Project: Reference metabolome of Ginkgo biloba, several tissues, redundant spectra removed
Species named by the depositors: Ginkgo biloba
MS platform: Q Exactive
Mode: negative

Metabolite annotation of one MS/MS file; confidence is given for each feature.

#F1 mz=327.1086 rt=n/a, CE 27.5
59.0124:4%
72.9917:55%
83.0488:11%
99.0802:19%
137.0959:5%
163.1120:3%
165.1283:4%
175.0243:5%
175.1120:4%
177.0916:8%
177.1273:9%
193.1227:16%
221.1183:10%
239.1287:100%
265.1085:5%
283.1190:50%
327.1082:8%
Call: Ion C15H19O8-, likely [M-H]- of C15H20O8; structure open.
Peaks:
- m/z 165.1283 C11H17O- (loss of C4H2O7)
- m/z 175.0243 C6H7O6- (loss of C9H12O2)
- m/z 177.0916 C11H13O2- (loss of C4H6O6)
- m/z 193.1227 C12H17O2- (loss of C3H2O6)
- m/z 221.1183 C13H17O3- (loss of C2H2O5)
- m/z 239.1287 C13H19O4- (loss of C2O4)
- m/z 265.1085 C14H17O5- (loss of CH2O3)
- m/z 283.1190 C14H19O6- (loss of CO2)
- m/z 327.1082 C15H19O8- (precursor)

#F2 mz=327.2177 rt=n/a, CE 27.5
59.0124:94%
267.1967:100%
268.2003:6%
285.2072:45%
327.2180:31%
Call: Composition C18H31O5-; not identified further.
Peaks:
- m/z 267.1967 C16H27O3- (loss of C2H4O2)
- m/z 285.2072 C16H29O4- (loss of C2H2O)
- m/z 327.2180 C18H31O5- (precursor)

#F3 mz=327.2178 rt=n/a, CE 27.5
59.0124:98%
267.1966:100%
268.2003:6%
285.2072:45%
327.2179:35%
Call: Composition C18H31O5-; not identified further.
Peaks:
- m/z 267.1966 C16H27O3- (loss of C2H4O2)
- m/z 285.2072 C16H29O4- (loss of C2H2O)
- m/z 327.2179 C18H31O5- (precursor)

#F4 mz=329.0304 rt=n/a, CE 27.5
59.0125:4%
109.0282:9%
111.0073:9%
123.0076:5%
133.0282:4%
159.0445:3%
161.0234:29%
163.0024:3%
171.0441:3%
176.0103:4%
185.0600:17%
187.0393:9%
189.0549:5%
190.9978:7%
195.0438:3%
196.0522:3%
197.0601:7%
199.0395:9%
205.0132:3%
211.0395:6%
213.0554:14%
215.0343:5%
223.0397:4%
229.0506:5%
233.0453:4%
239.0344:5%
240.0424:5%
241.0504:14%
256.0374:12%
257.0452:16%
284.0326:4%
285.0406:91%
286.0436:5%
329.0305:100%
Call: Ion C16H9O8-, likely [M-H]- of C16H10O8; structure open.
Peaks:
- m/z 197.0601 C13H9O2- (loss of C3O6)
- m/z 199.0395 C12H7O3- (loss of C4H2O5)
- m/z 211.0395 C13H7O3- (loss of C3H2O5)
- m/z 213.0554 C13H9O3- (loss of C3O5)
- m/z 215.0343 C12H7O4- (loss of C4H2O4)
- m/z 229.0506 C13H9O4- (loss of C3O4)
- m/z 241.0504 C14H9O4- (loss of C2O4)
- m/z 256.0374 C14H8O5-•
- m/z 257.0452 C14H9O5- (loss of C2O3)
- m/z 285.0406 C15H9O6- (loss of CO2)
- m/z 329.0305 C16H9O8- (precursor)

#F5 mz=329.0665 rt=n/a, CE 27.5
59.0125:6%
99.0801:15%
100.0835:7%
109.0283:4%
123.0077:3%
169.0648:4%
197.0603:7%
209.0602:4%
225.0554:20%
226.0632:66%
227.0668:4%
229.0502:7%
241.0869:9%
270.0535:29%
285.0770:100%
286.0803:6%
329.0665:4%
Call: Ion C17H13O7-, likely [M-H]- of C17H14O7; structure open.
Ranked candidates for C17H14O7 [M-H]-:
- COc1cc(C)c2c(c1)Oc1c(cc(O)c(C(=O)O)c1C)OC2=O: 14%
- baillonic acid, COc1cc(C)c2c(c1)Oc1c(cc(OC)cc1C(=O)O)OC2=O: 4%
- something else: 82%
Peaks:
- m/z 197.0603 C13H9O2- (loss of C4H4O5)
- m/z 209.0602 C14H9O2- (loss of C3H4O5)
- m/z 225.0554 C14H9O3- (loss of C3H4O4)
- m/z 226.0632 C14H10O3-•
- m/z 229.0502 C13H9O4- (loss of C4H4O3)
- m/z 241.0869 C15H13O3- (loss of C2O4)
- m/z 270.0535 C15H10O5-•
- m/z 285.0770 C16H13O5- (loss of CO2)
- m/z 329.0665 C17H13O7- (precursor)

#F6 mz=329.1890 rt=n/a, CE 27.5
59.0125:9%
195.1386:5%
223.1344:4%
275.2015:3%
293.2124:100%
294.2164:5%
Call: Ion C18H30ClO3-, likely [M+Cl]- of C18H30O3; structure open.
Peaks:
- m/z 195.1386 C12H19O2- (loss of C6H11ClO)
- m/z 223.1344 C13H19O3- (loss of C5H11Cl)
- m/z 293.2124 C18H29O3- (loss of HCl)

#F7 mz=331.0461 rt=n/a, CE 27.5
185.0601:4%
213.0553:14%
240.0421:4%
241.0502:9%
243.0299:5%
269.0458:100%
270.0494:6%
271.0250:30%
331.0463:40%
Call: Composition C16H11O8-; not identified further.
Peaks:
- m/z 185.0601 C12H9O2- (loss of C4H2O6)
- m/z 213.0553 C13H9O3- (loss of C3H2O5)
- m/z 241.0502 C14H9O4- (loss of C2H2O4)
- m/z 243.0299 C13H7O5- (loss of C3H4O3)
- m/z 269.0458 C15H9O5- (loss of CH2O3)
- m/z 331.0463 C16H11O8- (precursor)

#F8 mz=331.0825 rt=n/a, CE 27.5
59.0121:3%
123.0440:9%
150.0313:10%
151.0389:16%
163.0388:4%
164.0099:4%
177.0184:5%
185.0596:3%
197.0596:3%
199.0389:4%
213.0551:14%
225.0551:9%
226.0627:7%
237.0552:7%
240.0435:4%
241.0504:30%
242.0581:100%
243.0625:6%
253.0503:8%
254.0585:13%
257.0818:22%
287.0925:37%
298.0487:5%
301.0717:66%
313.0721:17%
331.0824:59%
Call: Ion C17H15O7-, likely [M-H]- of C17H16O7; structure open.
Peaks:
- m/z 213.0551 C13H9O3- (loss of C4H6O4)
- m/z 225.0551 C14H9O3- (loss of C3H6O4)
- m/z 237.0552 C15H9O3- (loss of C2H6O4)
- m/z 241.0504 C14H9O4- (loss of C3H6O3)
- m/z 242.0581 C14H10O4-•
- m/z 253.0503 C15H9O4- (loss of C2H6O3)
- m/z 254.0585 C15H10O4-•
- m/z 257.0818 C15H13O4- (loss of C2H2O3)
- m/z 287.0925 C16H15O5- (loss of CO2)
- m/z 301.0717 C16H13O6- (loss of CH2O)
- m/z 313.0721 C17H13O6- (loss of H2O)
- m/z 331.0824 C17H15O7- (precursor)
